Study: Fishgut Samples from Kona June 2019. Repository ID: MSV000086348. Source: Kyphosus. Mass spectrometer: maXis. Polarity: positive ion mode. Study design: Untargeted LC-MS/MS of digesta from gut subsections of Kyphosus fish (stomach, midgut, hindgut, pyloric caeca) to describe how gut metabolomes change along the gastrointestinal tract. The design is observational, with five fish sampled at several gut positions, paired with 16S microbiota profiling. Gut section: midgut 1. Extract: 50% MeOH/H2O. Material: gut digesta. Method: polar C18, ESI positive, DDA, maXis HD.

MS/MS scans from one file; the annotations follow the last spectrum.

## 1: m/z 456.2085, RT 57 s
+ (0-10%) at m/z 85.0287 [C4H5O2+] / 86.0967 [C5H12N+] / 88.0397 [C3H6NO2+] / 97.0290 [C5H5O2+] / 110.0721 / 127.0393 [C6H7O3+] / 137.0467 / 143.0590 / 144.1025 [C7H14NO2+] / 145.0499 [C6H9O4+] / 161.0683 / 164.1085 / 168.1034 / 211.1161 / 213.1335 / 220.0806 / 231.1429 / 248.1493 [C11H22NO5+] / 259.1373 / 278.1494 / 392.1945 / 438.1962 [C18H32NO11+] / 439.2017.
++ (10-30%) at m/z 132.1020 [C6H14NO2+] / 210.1133 [C11H16NO3+] / 212.1285 [C11H18NO3+] / 277.1486.
+++ (30-70%) at m/z 230.1396 [C11H20NO4+] / 258.1341 [C12H20NO5+].
++++ (70-100%) at m/z 276.1446 [C12H22NO6+].
## 2: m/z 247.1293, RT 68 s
+ (0-10%) at m/z 86.0955 / 88.0419 / 103.0526 / 111.1008 / 112.0750 / 116.0703 [C5H10NO2+] / 130.0866 [C6H12NO2+] / 132.0675 / 137.1085 / 138.0914 [C8H12NO+] / 147.1142 / 158.0899 / 167.0836 / 175.1192 / 183.1123 [C9H15N2O2+] / 185.1006.
++ (10-30%) at m/z 84.0812 [C5H10N+] / 110.0716 / 118.0858 [C5H12NO2+] / 120.0798 / 129.1036 / 156.1029 [C8H14NO2+] / 230.1028 [C10H16NO5+].
+++ (30-70%) at m/z 130.0507 [C5H8NO3+] / 184.0968 [C9H14NO3+].
++++ (70-100%) at m/z 84.0449 [C4H6NO+].
## 3: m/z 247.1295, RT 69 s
+ (0-10%) at m/z 84.0810 / 85.0483 / 102.0548 [C4H8NO2+] / 103.0562 / 110.0719 / 110.0957 [C7H12N+] / 118.0860 [C5H12NO2+] / 120.0811 / 129.1019 / 130.0863 / 138.0921 [C8H12NO+] / 157.1042 / 183.1133 / 185.1013.
++ (10-30%) at m/z 130.0500 [C5H8NO3+] / 156.1029 [C8H14NO2+] / 230.1025 [C10H16NO5+].
+++ (30-70%) at m/z 184.0968 [C9H14NO3+].
++++ (70-100%) at m/z 84.0448 [C4H6NO+].
## 4: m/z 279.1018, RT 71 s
+ (0-10%) at m/z 85.0271 / 85.0482 / 86.0954 / 87.0254 / 103.0539 / 112.0502 / 121.0755 / 129.1019 / 130.0849 / 131.0154 [C5H7O2S+] / 134.0330 / 135.0277 / 137.0460 / 139.0851 / 140.0358 / 140.0699 / 152.0564 / 155.0847 / 156.0756 / 158.0913 / 167.0816 / 170.0651 / 262.0787.
++ (10-30%) at m/z 84.0812 / 102.0556 [C4H8NO2+] / 110.0712 / 120.0806 / 122.0608 [C7H8NO+] / 130.0501 [C5H8NO3+] / 136.0765 / 150.0586 [C5H12NO2S+] / 216.0694 [C9H14NO3S+].
+++ (30-70%) at m/z 104.0532 [C4H10NS+] / 168.0666 [C8H10NO3+].
++++ (70-100%) at m/z 84.0448 [C4H6NO+] / 133.0325 [C5H9O2S+].
## 5: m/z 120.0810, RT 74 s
+ (0-10%) at m/z 78.0438 / 92.0584 / 95.0493 / 102.0465 / 117.0567 / 118.0659.
++ (10-30%) at m/z 104.0578 / 105.0452 / 120.0802.
+++ (30-70%) at m/z 77.0388 [C6H5+] / 91.0545 [C7H7+].
++++ (70-100%) at m/z 103.0549 [C8H7+].

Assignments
1 (456.2085): C18H34NO12+; most likely C18H33NO12 as [M+H]+. No structure assigned.
Chance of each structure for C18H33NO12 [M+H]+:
- CC(C)CC(NCC1(O)OCC(O)C(OC2OC(CO)C(O)C(O)C2O)C1O)C(=O)O, p=0.23
- CC(C)CC(NCC1(O)OC(CO)C(OC2OC(CO)C(O)C(O)C2O)C1O)C(=O)O, p=0.13
- other, p=0.64
2 (247.1293): C10H19N2O5+; most likely C10H18N2O5 as [M+H]+. No structure assigned. Likely class: Carboxylic acids and derivatives. Confidence 0.98.
Chance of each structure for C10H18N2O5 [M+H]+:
- gamma-glutamylvaline, CC(C)C(NC(=O)CCC(N)C(=O)O)C(=O)O, p=0.45
- 2-amino-5-[[(1S)-1-carboxybutyl]amino]-5-oxopentanoic acid, CCCC(NC(=O)CCC(N)C(=O)O)C(=O)O, p=0.05
- other, p=0.50
3 (247.1295): Level 3: related to the [M+H]+ ion of Glutamylglycine, NC(CCC(=O)NCC(=O)O)C(=O)O, with +C3H6 (+42.0470 Da). So [M+H]+ of C10H18N2O5. The link is tentative.
4 (279.1018): Formula C10H18N2O5S, ion [M+H]+. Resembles gamma-Glutamylmethionine (C(CCSC)(NC(=O)CCC(N)C(=O)O)C(=O)O) but not peak for peak; possibly an isomer.
5 (120.0810): The ion is C8H10N+. May be an in-source fragment. Confidence 1.00.
